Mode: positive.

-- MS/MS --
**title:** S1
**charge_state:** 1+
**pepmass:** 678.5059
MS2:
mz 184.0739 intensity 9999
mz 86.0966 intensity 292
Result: [M+H]+ of PC 28:0, C36H72NO8P. Eluted at 7.3 min. CE 27.5.
Peaks: 184.0739 = C5H15NO4P+

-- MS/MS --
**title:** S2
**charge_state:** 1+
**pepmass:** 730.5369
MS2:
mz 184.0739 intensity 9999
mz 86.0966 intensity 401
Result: Ion formula C40H77NO8P+; adduct and structure open. Eluted at 7.4 min. CE 27.5.
Peaks: 184.0739 = C5H15NO4P+; 86.0966 = C5H12N+

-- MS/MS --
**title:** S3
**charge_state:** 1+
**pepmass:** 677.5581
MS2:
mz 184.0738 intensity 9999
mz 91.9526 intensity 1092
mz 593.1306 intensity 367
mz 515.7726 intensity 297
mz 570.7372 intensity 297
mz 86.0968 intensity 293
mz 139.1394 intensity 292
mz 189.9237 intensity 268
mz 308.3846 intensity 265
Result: SM 32:0;O2, C37H77N2O6P, [M+H]+; sphingomyelin by its class-specific fragments. Only the total of carbons and double bonds is known. Eluted at 7.5 min. CE 27.5.
Peaks: 184.0738 = C5H15NO4P+

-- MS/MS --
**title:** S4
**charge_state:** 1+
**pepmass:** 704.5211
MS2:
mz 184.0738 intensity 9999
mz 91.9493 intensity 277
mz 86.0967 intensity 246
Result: PC 30:1, C38H74NO8P, [M+H]+; phosphatidylcholine by its class-specific fragments. Eluted at 7.5 min. CE 27.5.
Peaks: 184.0738 = C5H15NO4P+

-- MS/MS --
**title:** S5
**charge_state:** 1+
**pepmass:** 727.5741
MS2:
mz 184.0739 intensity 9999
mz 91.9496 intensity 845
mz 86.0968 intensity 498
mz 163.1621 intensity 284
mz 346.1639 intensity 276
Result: [M+H]+ of SM 36:3;O2, C41H79N2O6P (rule-based lipid annotation). Eluted at 7.5 min. CE 27.5.
Peaks: 184.0739 = C5H15NO4P+; 86.0968 = C5H12N+

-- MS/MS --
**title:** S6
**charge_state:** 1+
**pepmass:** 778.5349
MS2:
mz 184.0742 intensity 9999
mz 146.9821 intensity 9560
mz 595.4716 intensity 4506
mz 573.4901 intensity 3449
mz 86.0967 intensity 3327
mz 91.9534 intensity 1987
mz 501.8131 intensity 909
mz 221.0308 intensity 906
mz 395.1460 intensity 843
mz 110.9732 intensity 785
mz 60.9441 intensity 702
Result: Ion formula C42H78NNaO8P+; adduct and structure open. Eluted at 7.5 min. CE 27.5.
Peaks: 146.9821 = C2H5NaO4P+; 86.0967 = C5H12N+

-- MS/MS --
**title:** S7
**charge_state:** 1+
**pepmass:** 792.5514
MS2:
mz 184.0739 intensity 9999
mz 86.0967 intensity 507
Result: Ion formula C45H79NO8P+; adduct and structure open. Eluted at 7.6 min. CE 27.5.
Peaks: 184.0739 = C5H15NO4P+; 86.0967 = C5H12N+

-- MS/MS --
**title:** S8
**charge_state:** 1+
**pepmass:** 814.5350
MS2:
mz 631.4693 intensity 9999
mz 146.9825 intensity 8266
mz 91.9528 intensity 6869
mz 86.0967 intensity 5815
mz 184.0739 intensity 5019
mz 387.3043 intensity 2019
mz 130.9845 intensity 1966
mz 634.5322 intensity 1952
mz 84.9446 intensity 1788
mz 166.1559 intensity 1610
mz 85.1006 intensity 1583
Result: Best ion formula, uncertain: C45H78NNaO8P+. Eluted at 7.6 min. CE 27.5.
Peaks: 166.1559 = C9H21NNa+; 146.9825 = C2H5NaO4P+; 130.9845 = C3HNO5+•; 86.0967 = C5H12N+; 85.1006 = C6H13+

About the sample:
Acquired on: Thermo Q Exactive Orbitrap
Study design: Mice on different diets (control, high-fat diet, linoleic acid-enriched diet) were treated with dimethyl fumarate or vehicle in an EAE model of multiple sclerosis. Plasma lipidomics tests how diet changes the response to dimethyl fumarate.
Run type: pooled QC
Sample: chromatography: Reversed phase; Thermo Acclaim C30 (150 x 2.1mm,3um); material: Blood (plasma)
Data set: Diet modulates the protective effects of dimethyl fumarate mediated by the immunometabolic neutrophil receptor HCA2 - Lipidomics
